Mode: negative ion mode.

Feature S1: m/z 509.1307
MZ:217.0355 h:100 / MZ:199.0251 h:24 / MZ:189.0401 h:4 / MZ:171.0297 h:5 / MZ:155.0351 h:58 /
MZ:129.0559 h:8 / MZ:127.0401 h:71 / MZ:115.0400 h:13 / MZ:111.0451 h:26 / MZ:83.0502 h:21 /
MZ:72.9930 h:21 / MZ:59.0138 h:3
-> The ion is C23H25O13-. Collision energy 27.5.
Peak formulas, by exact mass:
72.9930 = C2HO3-
83.0502 = C5H7O-
111.0451 = C6H7O2-
115.0400 = C5H7O3-
127.0401 = C6H7O3-
129.0559 = C6H9O3-
155.0351 = C7H7O4-
171.0297 = C7H7O5-
199.0251 = C8H7O6-
217.0355 = C8H9O7-

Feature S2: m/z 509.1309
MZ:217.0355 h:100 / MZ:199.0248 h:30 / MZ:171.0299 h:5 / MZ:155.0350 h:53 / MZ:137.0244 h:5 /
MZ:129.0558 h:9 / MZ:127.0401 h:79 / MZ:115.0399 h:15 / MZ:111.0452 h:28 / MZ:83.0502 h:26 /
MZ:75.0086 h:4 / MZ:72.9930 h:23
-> The ion is C23H25O13-. Collision energy 27.5.
Peak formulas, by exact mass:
72.9930 = C2HO3-
83.0502 = C5H7O-
111.0452 = C6H7O2-
115.0399 = C5H7O3-
127.0401 = C6H7O3-
129.0558 = C6H9O3-
137.0244 = C7H5O3-
155.0350 = C7H7O4-
171.0299 = C7H7O5-
199.0248 = C8H7O6-
217.0355 = C8H9O7-

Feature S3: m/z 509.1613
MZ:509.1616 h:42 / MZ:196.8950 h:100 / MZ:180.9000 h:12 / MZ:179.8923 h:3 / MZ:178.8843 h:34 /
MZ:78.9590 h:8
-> No confident match or formula. Collision energy 27.5.

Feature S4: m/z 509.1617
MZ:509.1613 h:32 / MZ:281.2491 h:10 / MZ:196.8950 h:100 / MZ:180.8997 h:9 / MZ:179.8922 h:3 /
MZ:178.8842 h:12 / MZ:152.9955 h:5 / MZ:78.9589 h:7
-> Not annotated. Collision energy 27.5.

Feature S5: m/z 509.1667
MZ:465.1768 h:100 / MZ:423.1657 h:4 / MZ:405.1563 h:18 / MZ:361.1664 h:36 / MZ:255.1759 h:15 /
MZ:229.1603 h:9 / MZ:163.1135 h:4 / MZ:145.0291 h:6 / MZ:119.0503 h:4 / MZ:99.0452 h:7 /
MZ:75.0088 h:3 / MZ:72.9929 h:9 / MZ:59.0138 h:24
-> Ion C24H29O12-, likely [M-H]- of C24H30O12; structure open. Collision energy 27.5.
Structure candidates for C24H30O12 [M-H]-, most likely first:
C=C(CCC12OC(C(=O)O)C(O)(C(=O)O)C(C(=O)O)(O1)C(O)C2O)C(OC)C(C)Cc1ccccc1: 0.18
C=C(CCC12OC(C(=O)OC)C(O)(C(=O)O)C(C(=O)O)(O1)C(O)C2O)C(O)C(C)Cc1ccccc1: 0.07
not listed: 0.75
Peak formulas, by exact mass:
59.0138 = C2H3O2-
72.9929 = C2HO3-
99.0452 = C5H7O2-
145.0291 = C9H5O2-
229.1603 = C16H21O-
255.1759 = C18H23O-
361.1664 = C20H25O6-
405.1563 = C21H25O8-
465.1768 = C23H29O10- (CO2 lost)

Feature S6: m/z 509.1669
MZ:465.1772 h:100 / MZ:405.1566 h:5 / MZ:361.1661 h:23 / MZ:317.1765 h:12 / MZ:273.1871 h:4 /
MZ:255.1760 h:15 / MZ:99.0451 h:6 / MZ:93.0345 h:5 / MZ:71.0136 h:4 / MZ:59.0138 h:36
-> Ion C24H29O12-, likely [M-H]- of C24H30O12; structure open. Collision energy 27.5.
Structure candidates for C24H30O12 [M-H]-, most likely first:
C=C(CCC12OC(C(=O)O)C(O)(C(=O)O)C(C(=O)O)(O1)C(O)C2O)C(OC)C(C)Cc1ccccc1: 0.18
C=C(CCC12OC(C(=O)OC)C(O)(C(=O)O)C(C(=O)O)(O1)C(O)C2O)C(O)C(C)Cc1ccccc1: 0.07
not listed: 0.75
Peak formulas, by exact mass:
59.0138 = C2H3O2-
71.0136 = C3H3O2-
93.0345 = C6H5O-
99.0451 = C5H7O2-
255.1760 = C18H23O-
273.1871 = C18H25O2-
317.1765 = C19H25O4-
361.1661 = C20H25O6-
405.1566 = C21H25O8-
465.1772 = C23H29O10- (CO2 lost)

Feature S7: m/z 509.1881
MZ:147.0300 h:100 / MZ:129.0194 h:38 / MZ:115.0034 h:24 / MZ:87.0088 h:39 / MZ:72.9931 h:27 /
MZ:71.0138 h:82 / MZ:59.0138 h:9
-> Level 4: C21H33O14-. Collision energy 27.5.
Peak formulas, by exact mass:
59.0138 = C2H3O2-
71.0138 = C3H3O2-
72.9931 = C2HO3-
87.0088 = C3H3O3-
115.0034 = C4H3O4-
129.0194 = C5H5O4-
147.0300 = C5H7O5-

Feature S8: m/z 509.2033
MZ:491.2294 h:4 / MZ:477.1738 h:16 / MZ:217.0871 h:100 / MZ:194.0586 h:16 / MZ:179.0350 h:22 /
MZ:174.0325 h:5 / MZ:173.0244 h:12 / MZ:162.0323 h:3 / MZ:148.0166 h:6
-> Best ion formula, uncertain: C25H33O11-. Collision energy 27.5.
Peak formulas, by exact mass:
179.0350 = C9H7O4-
194.0586 = C10H10O4-•
217.0871 = C13H13O3-

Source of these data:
Study organism: Coptis chinensis
Acquired on: Q Exactive
Title: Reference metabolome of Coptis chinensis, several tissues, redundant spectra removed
